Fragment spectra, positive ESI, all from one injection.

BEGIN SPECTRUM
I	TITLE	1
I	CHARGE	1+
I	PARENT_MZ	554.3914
70.066|15 C4H8N+
86.097|34 C5H12N+
116.072|5 C5H10NO2+
120.078|9
132.104|5
136.074|9
157.134|5 C8H17N2O+
169.135|33 C9H17N2O+
180.101|6 C10H14NO2+
183.154|8
197.127|31 C8H15N5O+•
198.129|8
199.181|53 C11H23N2O+
213.163|7 C16H21+
215.138|10
217.137|5
220.109|5 C11H14N3O2+
227.177|42
229.155|100 C11H21N2O3+
230.157|16
241.158|6 C17H21O+
326.246|6
328.224|33 C16H30N3O4+
329.225|6
412.198|5
434.106|5
435.253|5
552.249|5
END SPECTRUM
C28H52N5O6+; most likely C28H51N5O6 as [M+H]+. No structure assigned. Class: Polypeptides. It comes off at 4.4 min.

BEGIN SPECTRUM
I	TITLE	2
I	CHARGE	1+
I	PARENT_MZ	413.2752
70.066|14 C4H8N+
84.045|3
84.082|2
86.096|21 C5H12N+
87.102|2
102.056|4
110.069|5
116.071|7 C5H10NO2+
120.080|8 C8H10N+
121.083|3
129.102|2
130.066|2
141.064|4
143.120|4
156.133|3
157.134|28 C8H17N2O+
158.138|5
159.092|6 C10H11N2+
183.152|2
184.068|3
185.126|13
189.091|3
199.181|3
229.120|3
229.154|100 C11H21N2O3+
230.156|11
231.161|5
327.078|2
END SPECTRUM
C20H37N4O5+; most likely C20H36N4O5 as [M+H]+. No structure assigned. Class: Polypeptides. It comes off at 3.9 min.

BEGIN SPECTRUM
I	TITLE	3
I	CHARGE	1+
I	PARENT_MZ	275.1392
79.055|2
91.054|3
105.069|7 C8H9+
115.055|4 C9H7+
117.062|3
118.065|19 C8H8N+
130.065|14 C9H8N+
131.070|5
132.081|20 C9H10N+
135.081|2
142.066|13 C10H8N+
143.072|3
144.042|2
144.081|21 C10H10N+
145.047|2
145.084|3
146.060|79 C9H8NO+
147.063|5
159.092|83 C10H11N2+
160.095|9
170.059|17
188.071|100 C11H10NO2+ loss of C4H9NO
189.023|13
189.074|13
194.014|2
205.094|5
207.033|10
225.045|4
END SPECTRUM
C15H19N2O3+; most likely C15H18N2O3 as [M+H]+. No structure assigned. Class: Carboxylic acids and derivatives. It comes off at 4.5 min.
Chance of each structure for C15H18N2O3 [M+H]+: C4:0 N-Acyl Tryptophan, CCCC(=O)NC(Cc1c[nH]c2ccccc12)C(=O)O (in silico) (0.07) | 3-(1H-indol-3-yl)-2-(2-methylpropanamido)propanoic acid, CC(C)C(=O)NC(Cc1c[nH]c2ccccc12)C(=O)O (0.05) | other (0.88)

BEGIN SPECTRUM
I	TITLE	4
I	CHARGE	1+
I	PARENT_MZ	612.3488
70.066|7 C4H8N+
86.098|7
110.071|35 C5H8N3+
120.081|14 C8H10N+
129.101|11
136.076|14 C8H10NO+
138.064|6
164.118|14 C9H14N3+
169.095|6
173.092|15 C7H13N2O3+
181.050|10 C9H9O4+
209.140|91 C10H17N4O+
210.142|15
215.138|9
217.136|9
229.155|55 C11H21N2O3+
230.159|10
235.119|7 C11H15N4O2+
237.133|79 C10H21O6+
238.135|10
245.130|8
366.192|100
367.196|25
376.224|30
377.225|12
384.202|45 C20H26N5O3+
385.205|11
612.351|30 precursor
END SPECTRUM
C31H46N7O6+; most likely C31H45N7O6 as [M+H]+. No structure assigned. Class: Polypeptides. It comes off at 3.9 min.

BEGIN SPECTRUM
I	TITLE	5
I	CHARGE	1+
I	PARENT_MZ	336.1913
86.096|5 C5H12N+
120.081|100 C8H10N+
121.085|10
132.101|3
177.102|29 C10H13N2O+
178.105|4
181.049|2
202.124|6 C13H16NO+
203.123|2
216.137|3
END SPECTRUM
C17H26N3O4+; most likely C17H25N3O4 as [M+H]+. No structure assigned. It comes off at 3.9 min.
Chance of each structure for C17H25N3O4 [M+H]+: Gly-Phe-Leu, CC(C)CC(NC(=O)C(Cc1ccccc1)NC(=O)CN)C(=O)O (0.20) | Gly-Phe-Ile, CCC(C)C(NC(=O)C(Cc1ccccc1)NC(=O)CN)C(=O)O (0.06) | Phe-Gly-Leu, CC(C)CC(NC(=O)CNC(=O)C(N)Cc1ccccc1)C(=O)O (0.03) | other (0.71)

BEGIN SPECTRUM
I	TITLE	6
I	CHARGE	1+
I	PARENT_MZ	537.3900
128.071|6 C6H10NO2+
129.102|15 C6H13N2O+
130.086|16 C6H12NO2+
133.102|6 C10H13+
145.099|6
147.113|33 C6H15N2O2+
170.093|5
185.134|5
209.134|5 C16H17+
213.167|7
227.143|6 C16H19O+
319.243|7
337.254|30
411.223|6
429.235|9
447.242|14
465.246|5
466.249|5
483.267|8
483.360|55 C30H47N2O3+ loss of 3 H2O
484.359|19
485.366|5
501.368|32 C30H49N2O4+ loss of 2 H2O
502.371|10
519.376|26
520.386|7 C30H52N2O5+•
535.354|8
537.390|100 precursor
END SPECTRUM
C30H53N2O6+; most likely C30H52N2O6 as [M+H]+. No structure assigned. It comes off at 4.7 min.
Chance of each structure for C30H52N2O6 [M+H]+: Lys-CA, CC(CCC(=O)NC(CCCCN)C(=O)O)C1CCC2C3C(O)CC4CC(O)CCC4(C)C3CC(O)C12C (0.29) | other (0.71)

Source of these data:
Organism: Acinonyx jubatus
Instrument: maXis
Study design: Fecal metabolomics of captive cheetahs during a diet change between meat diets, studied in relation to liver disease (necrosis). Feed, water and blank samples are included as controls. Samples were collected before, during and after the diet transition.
Method: C18 positive ESI maXis
Material: feces
Health: healthy
Project: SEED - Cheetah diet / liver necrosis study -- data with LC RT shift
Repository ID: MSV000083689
